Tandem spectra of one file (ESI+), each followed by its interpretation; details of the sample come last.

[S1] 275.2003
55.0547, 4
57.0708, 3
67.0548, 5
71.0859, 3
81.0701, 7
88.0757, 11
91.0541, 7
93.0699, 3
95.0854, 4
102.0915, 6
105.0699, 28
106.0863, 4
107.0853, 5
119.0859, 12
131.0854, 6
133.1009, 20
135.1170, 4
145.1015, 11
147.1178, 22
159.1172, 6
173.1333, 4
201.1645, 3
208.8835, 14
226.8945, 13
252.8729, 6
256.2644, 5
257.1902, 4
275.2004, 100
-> Composition C18H27O2+; not identified further. Confidence 1.00. Elutes at 5.3 min.
Peak formulas, by exact mass: 275.2004: C18H27O2+ (precursor); 257.1902: C18H25O+ (H2O lost); 201.1645: C15H21+ (C3H6O2 lost); 173.1333: C13H17+; 159.1172: C12H15+; 147.1178: C11H15+; 145.1015: C11H13+; 135.1170: C10H15+; 133.1009: C10H13+; 131.0854: C10H11+; 119.0859: C9H11+; 107.0853: C8H11+; 105.0699: C8H9+; 95.0854: C7H11+; 93.0699: C7H9+; 91.0541: C7H7+; 81.0701: C6H9+; 71.0859: C5H11+; 67.0548: C5H7+; 57.0708: C4H9+; 55.0547: C4H7+

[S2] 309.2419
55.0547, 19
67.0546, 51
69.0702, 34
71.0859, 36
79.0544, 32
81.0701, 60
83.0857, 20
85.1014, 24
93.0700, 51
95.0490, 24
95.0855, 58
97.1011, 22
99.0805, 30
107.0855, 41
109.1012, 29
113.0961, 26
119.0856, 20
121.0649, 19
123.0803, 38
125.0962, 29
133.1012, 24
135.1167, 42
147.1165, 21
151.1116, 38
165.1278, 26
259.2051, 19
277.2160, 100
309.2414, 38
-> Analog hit: FA 18:3;O | [M+H]+ | delta +14.0157 | +CH2. So [M+H]+ of C19H32O3. Most simply one more CH2 (methylated form or homolog), position undetermined. The formula is firmer than the structure. Elutes at 5.1 min.
Peak formulas, by exact mass: 309.2414: C19H33O3+ (precursor); 277.2160: C18H29O2+ (CH4O lost); 165.1278: C11H17O+; 151.1116: C10H15O+; 147.1165: C11H15+; 135.1167: C10H15+; 133.1012: C10H13+; 125.0962: C8H13O+; 123.0803: C8H11O+; 121.0649: C8H9O+; 119.0856: C9H11+; 113.0961: C7H13O+; 109.1012: C8H13+; 107.0855: C8H11+; 99.0805: C6H11O+; 97.1011: C7H13+; 95.0855: C7H11+; 95.0490: C6H7O+; 93.0700: C7H9+; 85.1014: C6H13+; 83.0857: C6H11+; 81.0701: C6H9+; 79.0544: C6H7+; 71.0859: C5H11+; 69.0702: C5H9+; 67.0546: C5H7+; 55.0547: C4H7+

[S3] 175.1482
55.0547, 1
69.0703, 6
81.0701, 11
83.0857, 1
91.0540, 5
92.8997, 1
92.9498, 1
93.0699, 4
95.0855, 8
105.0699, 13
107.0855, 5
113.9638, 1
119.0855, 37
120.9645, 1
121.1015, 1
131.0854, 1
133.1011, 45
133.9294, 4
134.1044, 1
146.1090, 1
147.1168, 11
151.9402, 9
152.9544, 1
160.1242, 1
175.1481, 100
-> Composition C13H19+; not identified further. Confidence 1.00. Elutes at 5.2 min.
Peak formulas, by exact mass: 175.1481: C13H19+ (precursor); 147.1168: C11H15+ (C2H4 lost); 133.1011: C10H13+ (C3H6 lost); 119.0855: C9H11+ (C4H8 lost); 107.0855: C8H11+ (C5H8 lost); 105.0699: C8H9+ (C5H10 lost); 95.0855: C7H11+ (C6H8 lost); 93.0699: C7H9+ (C6H10 lost); 91.0540: C7H7+ (C6H12 lost); 81.0701: C6H9+ (C7H10 lost); 69.0703: C5H9+
Structure candidates for C13H20O [M+H-H2O]+, most likely first: 2,5,5-trimethyl-1,3,6,7-tetrahydronaphthalen-2-ol, CC1(O)CC=C2C(=CCCC2(C)C)C1 (0.12); CC1=CC2=CC(O)CC(C)(C)C2CC1 (in silico) (0.03); something else (0.85)

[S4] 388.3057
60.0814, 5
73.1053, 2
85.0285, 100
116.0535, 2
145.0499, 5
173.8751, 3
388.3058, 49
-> Lipid: CAR 14:0;O (C21H41NO5, [M+H]+). Only the carbons, unsaturation and extra oxygens of the chain are known. Elutes at 5.3 min.
Peak formulas, by exact mass: 388.3058: C21H42NO5+ (precursor); 145.0499: C6H9O4+; 85.0285: C4H5O2+; 60.0814: C3H10N+

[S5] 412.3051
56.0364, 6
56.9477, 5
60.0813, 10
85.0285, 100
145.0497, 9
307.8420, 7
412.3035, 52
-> [M+H]+ of CAR 16:2;O, C23H41NO5 (rule-based lipid annotation). Elutes at 5.2 min.
Peak formulas, by exact mass: 412.3035: C23H42NO5+ (precursor); 145.0497: C6H9O4+; 85.0285: C4H5O2+; 60.0813: C3H10N+

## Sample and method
Species: Mus musculus
Instrument: Q Exactive
Sample metadata: extract: methanol-water (1:1); method: C18 reverse phase, positive ESI, Q Exactive; sex: female; material: kidney
Dataset: ABX 3D Mouse Plates 17-21
Accession: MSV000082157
